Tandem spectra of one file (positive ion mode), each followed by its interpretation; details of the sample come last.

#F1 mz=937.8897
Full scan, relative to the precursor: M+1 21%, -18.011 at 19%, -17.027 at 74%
TALL, above 30% of base peak: 71.086 [C5H11+], 81.071 [C6H9+], 83.086 [C6H11+], 85.102 [C6H13+], 95.086 [C7H11+], 97.102 [C7H13+], 109.102 [C8H13+], 608.569, 635.591, 636.597 [C40H78NO4+], 637.605, 638.608, 663.620, 664.625 [C42H82NO4+].
Result: The ion is C58H117N2O6+. Another ion of the same compound would help confirm this. (p = 0.93). It comes off at 24.7 min. Collision energy 27.5.

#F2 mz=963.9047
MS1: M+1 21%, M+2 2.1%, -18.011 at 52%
TALL, above 30% of base peak: 69.071 [C5H9+], 71.086 [C5H11+], 81.071 [C6H9+], 83.086 [C6H11+], 95.086 [C7H11+], 97.102 [C7H13+], 109.102 [C8H13+], 605.542 [C38H71NO4+•], 606.545, 662.617, 663.621, 664.624. MEDIUM, 5-30%: 121.102, 604.539.
Result: The ion is C60H119N2O6+. Another ion of the same compound would help confirm this. (p = 0.94). It comes off at 24.7 min. Collision energy 27.5.

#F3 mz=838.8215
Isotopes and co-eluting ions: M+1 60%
TALL, above 30% of base peak: 71.086 [C5H11+], 85.102 [C6H13+], 565.556 [C37H73O3+]. MEDIUM, 5-30%: 81.071 [C6H9+], 83.086 [C6H11+], 95.086 [C7H11+], 97.102 [C7H13+], 99.081 [C6H11O+], 99.117 [C7H15+], 109.102 [C8H13+], 113.133 [C8H17+], 226.952, 551.504, 579.535.
Result: Ion formula probably C53H108NO5+. It comes off at 24.7 min. Collision energy 27.5.

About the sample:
Source: Homo sapiens
MS platform: Thermo Q Exactive Orbitrap
Sample metadata: material: adipose tissue; clinical group: healthy; extract: hexane phase (neutral lipids); chromatography: Reversed phase; Thermo Accucore C18 (150 x 2.1mm,2.6um); extraction phase: HEX
Project: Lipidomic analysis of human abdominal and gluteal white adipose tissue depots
